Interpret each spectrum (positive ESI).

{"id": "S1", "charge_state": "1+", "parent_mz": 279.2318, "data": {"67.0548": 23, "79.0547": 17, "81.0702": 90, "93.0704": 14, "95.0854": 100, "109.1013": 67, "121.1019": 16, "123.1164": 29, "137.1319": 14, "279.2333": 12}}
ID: [M+H]+ of FA 18:3, C18H30O2; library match, given at the level the spectrum supports. RT 8.2 min.
Peaks: 279.2333 = C18H31O2+ (precursor); 137.1319 = C10H17+; 123.1164 = C9H15+; 121.1019 = C9H13+; 109.1013 = C8H13+; 95.0854 = C7H11+; 93.0704 = C7H9+; 81.0702 = C6H9+; 79.0547 = C6H7+; 67.0548 = C5H7+

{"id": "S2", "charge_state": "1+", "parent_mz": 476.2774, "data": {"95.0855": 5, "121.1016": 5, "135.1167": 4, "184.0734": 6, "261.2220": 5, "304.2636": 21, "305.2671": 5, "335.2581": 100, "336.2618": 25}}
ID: Composition C23H43NO7P+; not identified further. Likely class: Glycerophospholipids. Confidence 1.00. RT 6.5 min.
Peaks: 335.2581 = C21H35O3+; 304.2636 = C20H34NO+; 261.2220 = C18H29O+; 184.0734 = C5H15NO4P+; 135.1167 = C10H15+; 121.1016 = C9H13+; 95.0855 = C7H11+

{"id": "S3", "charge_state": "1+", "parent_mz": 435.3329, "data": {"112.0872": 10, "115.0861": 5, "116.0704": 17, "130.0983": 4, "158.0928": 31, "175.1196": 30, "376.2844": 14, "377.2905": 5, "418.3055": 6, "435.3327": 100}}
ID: Ion C24H43N4O3+, likely [M+H]+ of C24H42N4O3; structure open. Likely class: Carboxylic acids and derivatives. Confidence 0.98. RT 6.4 min.
Peaks: 435.3327 = C24H43N4O3+ (precursor); 418.3055 = C24H40N3O3+; 376.2844 = C23H38NO3+; 175.1196 = C6H15N4O2+; 158.0928 = C6H12N3O2+; 130.0983 = C5H12N3O+; 116.0704 = C5H10NO2+; 115.0861 = C5H11N2O+; 112.0872 = C5H10N3+

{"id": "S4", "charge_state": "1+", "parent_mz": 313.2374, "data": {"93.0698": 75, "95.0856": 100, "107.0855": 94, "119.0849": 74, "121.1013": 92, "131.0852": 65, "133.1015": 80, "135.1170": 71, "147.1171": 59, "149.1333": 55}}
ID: Composition C18H33O4+; not identified further. Confidence 1.00. RT 6.0 min.
Peaks: 149.1333 = C11H17+; 147.1171 = C11H15+; 135.1170 = C10H15+; 133.1015 = C10H13+; 131.0852 = C10H11+; 121.1013 = C9H13+; 119.0849 = C9H11+; 107.0855 = C8H11+; 95.0856 = C7H11+; 93.0698 = C7H9+

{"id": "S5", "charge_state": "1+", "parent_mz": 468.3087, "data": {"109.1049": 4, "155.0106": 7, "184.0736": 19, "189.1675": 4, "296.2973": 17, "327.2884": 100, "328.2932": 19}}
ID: Composition C22H47NO7P+; not identified further. Confidence 1.00. RT 7.3 min.
Peaks: 327.2884 = C20H39O3+; 184.0736 = C5H15NO4P+; 155.0106 = C3H8O5P+

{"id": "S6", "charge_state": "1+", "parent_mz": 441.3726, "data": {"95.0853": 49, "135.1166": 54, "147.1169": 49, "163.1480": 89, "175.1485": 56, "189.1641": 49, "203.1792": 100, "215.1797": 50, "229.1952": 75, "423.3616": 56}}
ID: Level 2: Soyaspongenol C | C30H48O2 | [M+H]+ | CC1(C)C=CC2(C)CCC3(C)C(=CCC4C5(C)CCC(O)C(C)(CO)C5CCC43C)C2C1. Class: Prenol lipids. RT 7.8 min.
Peaks: 423.3616 = C30H47O+; 229.1952 = C17H25+; 215.1797 = C16H23+; 203.1792 = C15H23+; 189.1641 = C14H21+; 175.1485 = C13H19+; 163.1480 = C12H19+; 147.1169 = C11H15+; 135.1166 = C10H15+; 95.0853 = C7H11+

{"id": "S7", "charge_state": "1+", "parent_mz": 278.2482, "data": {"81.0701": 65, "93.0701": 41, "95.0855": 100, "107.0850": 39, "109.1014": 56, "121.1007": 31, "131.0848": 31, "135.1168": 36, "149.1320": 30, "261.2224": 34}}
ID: Composition C18H32NO+; not identified further. Confidence 0.98. RT 7.6 min.
Peaks: 261.2224 = C18H29O+; 149.1320 = C11H17+; 135.1168 = C10H15+; 131.0848 = C10H11+; 121.1007 = C9H13+; 109.1014 = C8H13+; 107.0850 = C8H11+; 95.0855 = C7H11+; 93.0701 = C7H9+; 81.0701 = C6H9+

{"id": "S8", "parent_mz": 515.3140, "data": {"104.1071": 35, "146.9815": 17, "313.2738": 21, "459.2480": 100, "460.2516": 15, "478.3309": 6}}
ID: Unassigned. RT 7.0 min.

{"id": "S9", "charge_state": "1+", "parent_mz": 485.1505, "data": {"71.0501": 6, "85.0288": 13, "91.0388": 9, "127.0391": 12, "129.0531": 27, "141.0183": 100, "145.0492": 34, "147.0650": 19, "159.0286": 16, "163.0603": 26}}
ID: Composition C18H29O15+; not identified further. Likely class: Organooxygen compounds. Confidence 0.99. RT 5.9 min.
Peaks: 163.0603 = C6H11O5+; 159.0286 = C6H7O5+; 147.0650 = C6H11O4+; 145.0492 = C6H9O4+; 141.0183 = C6H5O4+; 127.0391 = C6H7O3+; 91.0388 = C3H7O3+; 85.0288 = C4H5O2+; 71.0501 = C4H7O+

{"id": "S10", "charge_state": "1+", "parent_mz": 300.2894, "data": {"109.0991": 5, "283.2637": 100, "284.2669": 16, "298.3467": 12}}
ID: Composition C18H38NO2+; not identified further. Confidence 1.00. RT 7.4 min.
Peaks: 283.2637 = C18H35O2+

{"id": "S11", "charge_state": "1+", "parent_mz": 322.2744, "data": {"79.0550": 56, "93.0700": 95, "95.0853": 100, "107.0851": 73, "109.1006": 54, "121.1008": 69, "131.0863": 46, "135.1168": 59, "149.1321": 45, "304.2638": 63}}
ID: Composition C20H36NO2+; not identified further. Confidence 1.00. RT 7.3 min.
Peaks: 304.2638 = C20H34NO+; 149.1321 = C11H17+; 135.1168 = C10H15+; 131.0863 = C10H11+; 121.1008 = C9H13+; 109.1006 = C8H13+; 107.0851 = C8H11+; 95.0853 = C7H11+; 93.0700 = C7H9+; 79.0550 = C6H7+

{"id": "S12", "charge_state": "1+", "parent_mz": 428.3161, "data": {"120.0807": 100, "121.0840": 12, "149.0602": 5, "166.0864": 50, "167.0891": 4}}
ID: C27H41NO3, seen as [M+H]+: FA 18:2 amide of phenylalanine. RT 8.6 min.
Peaks: 166.0864 = C9H12NO2+; 149.0602 = C9H9O2+; 120.0807 = C8H10N+

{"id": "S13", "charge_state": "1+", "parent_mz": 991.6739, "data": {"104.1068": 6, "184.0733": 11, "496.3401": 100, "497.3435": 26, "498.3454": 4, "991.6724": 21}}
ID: Composition C48H101N2O14P2+; not identified further. Likely class: Glycerophospholipids. Confidence 0.98. RT 7.0 min.
Peaks: 991.6724 = C48H101N2O14P2+ (precursor); 496.3401 = C24H51NO7P+; 184.0733 = C5H15NO4P+; 104.1068 = C5H14NO+

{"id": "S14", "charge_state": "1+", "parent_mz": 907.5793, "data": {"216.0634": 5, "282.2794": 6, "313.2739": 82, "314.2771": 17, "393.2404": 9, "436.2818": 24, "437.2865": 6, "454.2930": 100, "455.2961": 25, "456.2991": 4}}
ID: Composition C42H89N2O14P2+; not identified further. Likely class: Glycerophospholipids. Confidence 1.00. RT 7.0 min.
Peaks: 454.2930 = C21H45NO7P+; 436.2818 = C21H43NO6P+; 393.2404 = C19H38O6P+; 313.2739 = C19H37O3+; 282.2794 = C18H36NO+; 216.0634 = C5H15NO6P+

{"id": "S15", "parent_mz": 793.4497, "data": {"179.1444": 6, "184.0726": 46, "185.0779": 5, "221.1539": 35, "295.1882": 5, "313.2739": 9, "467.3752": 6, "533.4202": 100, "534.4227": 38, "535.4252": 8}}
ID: Unknown. RT 8.3 min.

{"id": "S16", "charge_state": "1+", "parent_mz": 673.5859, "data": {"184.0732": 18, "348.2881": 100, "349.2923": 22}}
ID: Composition C40H78N2NaO4+; not identified further. Confidence 0.93. RT 8.2 min.
Peaks: 348.2881 = C20H39NNaO2+

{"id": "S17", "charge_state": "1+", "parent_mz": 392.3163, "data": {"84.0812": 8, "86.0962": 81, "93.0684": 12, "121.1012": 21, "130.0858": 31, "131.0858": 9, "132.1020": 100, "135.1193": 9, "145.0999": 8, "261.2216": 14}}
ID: Ion C24H42NO3+, likely [M+H]+ of C24H41NO3; structure open. Confidence 0.97. RT 8.2 min.
Peaks: 261.2216 = C18H29O+; 132.1020 = C6H14NO2+; 131.0858 = C10H11+; 130.0858 = C6H12NO2+; 121.1012 = C9H13+; 86.0962 = C5H12N+; 84.0812 = C5H10N+

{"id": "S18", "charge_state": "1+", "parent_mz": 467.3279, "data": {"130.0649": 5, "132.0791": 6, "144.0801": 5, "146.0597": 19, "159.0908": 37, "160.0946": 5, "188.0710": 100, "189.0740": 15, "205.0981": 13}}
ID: FA 18:2 amide of tryptophan, C29H42N2O3, [M+H]+ (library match). Class: N-acyl amide. RT 8.3 min.
Peaks: 205.0981 = C11H13N2O2+; 188.0710 = C11H10NO2+; 159.0908 = C10H11N2+; 146.0597 = C9H8NO+; 144.0801 = C10H10N+; 130.0649 = C9H8N+

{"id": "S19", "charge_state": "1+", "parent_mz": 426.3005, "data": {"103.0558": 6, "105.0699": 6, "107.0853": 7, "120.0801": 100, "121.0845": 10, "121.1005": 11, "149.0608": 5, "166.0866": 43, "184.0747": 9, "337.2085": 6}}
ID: Ion C27H40NO3+, likely [M+H]+ of C27H39NO3; structure open. Likely class: Carboxylic acids and derivatives. Confidence 0.96. RT 8.2 min.
Peaks: 166.0866 = C9H12NO2+; 121.1005 = C9H13+; 120.0801 = C8H10N+; 107.0853 = C8H11+; 105.0699 = C8H9+

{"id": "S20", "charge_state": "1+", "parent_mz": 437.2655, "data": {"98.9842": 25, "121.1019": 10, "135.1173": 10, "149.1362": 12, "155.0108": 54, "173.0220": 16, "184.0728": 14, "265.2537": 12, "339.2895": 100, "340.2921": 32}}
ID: Ion C21H42O7P+, likely [M+H]+ of C21H41O7P; structure open. Likely class: Glycerophospholipids. Confidence 0.98. RT 7.6 min.
Peaks: 339.2895 = C21H39O3+; 265.2537 = C18H33O+; 184.0728 = C9H12O4+•; 173.0220 = C3H10O6P+; 155.0108 = C3H8O5P+; 135.1173 = C10H15+; 121.1019 = C9H13+; 98.9842 = H4O4P+

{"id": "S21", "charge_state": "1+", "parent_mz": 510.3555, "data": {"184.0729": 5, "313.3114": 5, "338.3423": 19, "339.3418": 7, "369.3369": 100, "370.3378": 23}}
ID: Fragments are those of a lysophosphatidylethanolamine. Mass fits LPE 20:0, C25H52NO7P, as [M+H]+. RT 8.2 min.
Peaks: 369.3369 = C23H45O3+; 338.3423 = C22H44NO+; 313.3114 = C20H41O2+

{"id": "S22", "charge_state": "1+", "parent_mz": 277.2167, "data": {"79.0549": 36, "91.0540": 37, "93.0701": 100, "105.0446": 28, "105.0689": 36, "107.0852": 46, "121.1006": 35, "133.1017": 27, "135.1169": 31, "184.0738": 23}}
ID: Composition C18H29O2+; not identified further. Likely class: Fatty Acyls. May be an in-source fragment. Confidence 1.00. RT 6.7 min.
Peaks: 135.1169 = C10H15+; 133.1017 = C10H13+; 121.1006 = C9H13+; 107.0852 = C8H11+; 105.0689 = C8H9+; 93.0701 = C7H9+; 91.0540 = C7H7+; 79.0549 = C6H7+

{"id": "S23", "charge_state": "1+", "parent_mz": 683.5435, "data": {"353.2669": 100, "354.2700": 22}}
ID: Composition C38H76NaO8+; not identified further. Confidence 0.99. RT 8.5 min.
Peaks: 353.2669 = C19H38NaO4+

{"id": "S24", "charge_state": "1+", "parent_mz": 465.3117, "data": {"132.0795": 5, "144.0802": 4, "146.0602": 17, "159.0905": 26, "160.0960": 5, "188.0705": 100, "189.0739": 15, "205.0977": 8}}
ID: FA 18:3 amide of tryptophan, C29H40N2O3, [M+H]+ (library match). RT 8.0 min.
Peaks: 205.0977 = C11H13N2O2+; 188.0705 = C11H10NO2+; 146.0602 = C9H8NO+; 144.0802 = C10H10N+

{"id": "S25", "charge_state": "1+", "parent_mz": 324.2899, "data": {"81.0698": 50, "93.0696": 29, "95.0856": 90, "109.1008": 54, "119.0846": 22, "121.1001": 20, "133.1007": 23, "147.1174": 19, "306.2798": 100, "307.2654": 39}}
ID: Composition C20H38NO2+; not identified further. Confidence 1.00. RT 7.7 min.
Peaks: 306.2798 = C20H36NO+; 147.1174 = C11H15+; 133.1007 = C10H13+; 119.0846 = C9H11+; 109.1008 = C8H13+; 95.0856 = C7H11+; 93.0696 = C7H9+; 81.0698 = C6H9+

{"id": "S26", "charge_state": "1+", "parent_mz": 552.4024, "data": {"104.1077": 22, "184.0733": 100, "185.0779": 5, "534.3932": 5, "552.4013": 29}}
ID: LPC 20:0, C28H58NO7P, [M+H]+; lysophosphatidylcholine by its class-specific fragments. Branching and the place of the chain on the backbone are not determined. RT 8.3 min.
Peaks: 552.4013 = C28H59NO7P+ (precursor); 534.3932 = C28H57NO6P+; 184.0733 = C5H15NO4P+; 104.1077 = C5H14NO+

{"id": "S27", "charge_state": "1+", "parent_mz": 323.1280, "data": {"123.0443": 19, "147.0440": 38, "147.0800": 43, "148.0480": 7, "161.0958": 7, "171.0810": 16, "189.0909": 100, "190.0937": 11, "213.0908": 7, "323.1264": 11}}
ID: Ion C20H19O4+, likely [M+H]+ of C20H18O4; structure open. Likely class: Isoflavonoids. Confidence 0.98. RT 6.6 min.
Peaks: 323.1264 = C20H19O4+ (precursor); 213.0908 = C14H13O2+; 189.0909 = C12H13O2+; 171.0810 = C12H11O+; 161.0958 = C11H13O+; 147.0800 = C10H11O+; 147.0440 = C9H7O2+; 123.0443 = C7H7O2+
Possible structures for C20H18O4 [M+H]+ (probability): Neorautenol, CC1(C)C=Cc2cc3c(cc2O1)OCC1c2ccc(O)cc2OC31: 0.07; C=C(C)C1Cc2cc3c(cc2O1)OCC1c2ccc(O)cc2OC31: 0.05; Shinpterocarpin, CC1(C)C=Cc2c(ccc3c2OCC2c4ccc(O)cc4OC32)O1: 0.04; other: 0.84

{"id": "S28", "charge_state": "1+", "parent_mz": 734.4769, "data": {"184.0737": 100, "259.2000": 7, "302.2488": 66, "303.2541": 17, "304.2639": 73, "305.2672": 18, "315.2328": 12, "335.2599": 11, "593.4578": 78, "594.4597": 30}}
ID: Composition C41H69NO8P+; not identified further. Confidence 1.00. RT 8.5 min.
Peaks: 593.4578 = C39H61O4+; 315.2328 = C21H31O2+; 304.2639 = C20H34NO+; 302.2488 = C20H32NO+; 184.0737 = C5H15NO4P+

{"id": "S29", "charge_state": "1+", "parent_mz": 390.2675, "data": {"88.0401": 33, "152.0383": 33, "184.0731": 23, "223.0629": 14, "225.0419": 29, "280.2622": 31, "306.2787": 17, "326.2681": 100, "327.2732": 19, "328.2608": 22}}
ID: Ion C20H40NO4S+, likely [M+H]+ of C20H39NO4S; structure open. Likely class: Carboxylic acids and derivatives. Confidence 0.92. RT 7.5 min.
Peaks: 326.2681 = C19H36NO3+; 306.2787 = C20H36NO+; 184.0731 = C9H12O4+•; 152.0383 = C4H10NO3S+; 88.0401 = C3H6NO2+
Possible structures for C20H39NO4S [M+H]+ (probability): 2-(hexadecanoylamino)-3-methylsulfinylpropanoic acid, CCCCCCCCCCCCCCCC(=O)NC(CS(C)=O)C(=O)O: 0.18; other: 0.82

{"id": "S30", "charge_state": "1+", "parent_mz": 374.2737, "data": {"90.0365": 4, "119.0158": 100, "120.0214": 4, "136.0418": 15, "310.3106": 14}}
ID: Best formula C20H39NO3S as [M+H]+; not identified further. RT 8.5 min.
Peaks: 310.3106 = C20H40NO+; 136.0418 = C4H10NO2S+; 119.0158 = C4H7O2S+; 90.0365 = C3H8NS+

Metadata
Source given for the study: food metagenome
Instrument: maXis
Method: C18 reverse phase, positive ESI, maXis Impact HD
Material: food
Extract: ethanol-water
Project: GFOP - Food - Plate1-26;28
Tags: Food, Global FoodOmics, GFOP, Beverage
